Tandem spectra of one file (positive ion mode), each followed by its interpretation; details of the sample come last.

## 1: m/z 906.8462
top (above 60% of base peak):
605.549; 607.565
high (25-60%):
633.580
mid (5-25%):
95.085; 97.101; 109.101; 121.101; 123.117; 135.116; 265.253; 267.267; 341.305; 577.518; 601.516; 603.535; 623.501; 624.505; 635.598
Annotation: [M+NH4]+ of TG 54:1, C57H108O6 (rule-based lipid annotation). Sum composition; the individual chains are not resolved. RT 29.5 min.
Fragment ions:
- 95.085 = C7H11+
- 97.101 = C7H13+
- 109.101 = C8H13+
- 121.101 = C9H13+
- 123.117 = C9H15+
- 135.116 = C10H15+
- 265.253 = C18H33O+
- 267.267 = C18H35O+
- 341.305 = C21H41O3+
- 577.518 = C37H69O4+
- 605.549 = C39H73O4+
- 607.565 = C39H75O4+
- 633.580 = C41H77O4+
- 635.598 = C41H79O4+

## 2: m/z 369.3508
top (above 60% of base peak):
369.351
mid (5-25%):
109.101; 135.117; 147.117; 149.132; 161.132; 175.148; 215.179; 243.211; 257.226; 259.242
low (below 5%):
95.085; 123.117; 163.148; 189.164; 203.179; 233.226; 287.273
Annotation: Composition C27H45+; not identified further. RT 29.5 min.
Fragment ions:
- 95.085 = C7H11+
- 109.101 = C8H13+
- 123.117 = C9H15+
- 135.117 = C10H15+
- 147.117 = C11H15+
- 149.132 = C11H17+
- 161.132 = C12H17+
- 163.148 = C12H19+
- 175.148 = C13H19+ loss of C14H26
- 189.164 = C14H21+ loss of C13H24
- 203.179 = C15H23+ loss of C12H22
- 215.179 = C16H23+ loss of C11H22
- 233.226 = C17H29+ loss of C10H16
- 243.211 = C18H27+ loss of C9H18
- 257.226 = C19H29+ loss of C8H16
- 259.242 = C19H31+ loss of C8H14
- 287.273 = C21H35+ loss of C6H10
- 369.351 = precursor

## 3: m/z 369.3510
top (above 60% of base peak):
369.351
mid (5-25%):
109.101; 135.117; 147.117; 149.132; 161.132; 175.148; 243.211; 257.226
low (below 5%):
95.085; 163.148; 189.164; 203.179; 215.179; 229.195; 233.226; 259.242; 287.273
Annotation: Composition C27H45+; not identified further. RT 29.7 min.
Fragment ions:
- 95.085 = C7H11+
- 109.101 = C8H13+
- 135.117 = C10H15+
- 147.117 = C11H15+
- 149.132 = C11H17+
- 161.132 = C12H17+
- 163.148 = C12H19+
- 175.148 = C13H19+ loss of C14H26
- 189.164 = C14H21+ loss of C13H24
- 203.179 = C15H23+ loss of C12H22
- 215.179 = C16H23+ loss of C11H22
- 229.195 = C17H25+ loss of C10H20
- 233.226 = C17H29+ loss of C10H16
- 243.211 = C18H27+ loss of C9H18
- 257.226 = C19H29+ loss of C8H16
- 259.242 = C19H31+ loss of C8H14
- 287.273 = C21H35+ loss of C6H10
- 369.351 = precursor

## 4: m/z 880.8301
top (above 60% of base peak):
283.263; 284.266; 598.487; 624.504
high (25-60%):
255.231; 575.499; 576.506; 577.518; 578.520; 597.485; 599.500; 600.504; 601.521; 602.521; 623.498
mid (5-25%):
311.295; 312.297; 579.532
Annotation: triacylglycerol; TG 52:0; C55H106O6; [M+NH4]+. RT 29.5 min.
Fragment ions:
- 255.231 = C16H31O2+
- 283.263 = C18H35O2+
- 311.295 = C20H39O2+

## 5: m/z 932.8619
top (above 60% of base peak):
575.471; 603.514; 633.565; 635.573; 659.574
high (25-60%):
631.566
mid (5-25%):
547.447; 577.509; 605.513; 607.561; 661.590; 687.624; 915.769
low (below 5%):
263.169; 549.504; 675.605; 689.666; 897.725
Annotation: triacylglycerol; TG 56:2; C59H110O6; [M+NH4]+. RT 29.4 min.
Fragment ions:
- 605.513 = C38H69O5+
- 631.566 = C41H75O4+

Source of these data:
Source: Homo sapiens
MS platform: LTQ Velos ETD
Material: blood plasma
Method: LC-MS/MS lipidomics, positive mode
Clinical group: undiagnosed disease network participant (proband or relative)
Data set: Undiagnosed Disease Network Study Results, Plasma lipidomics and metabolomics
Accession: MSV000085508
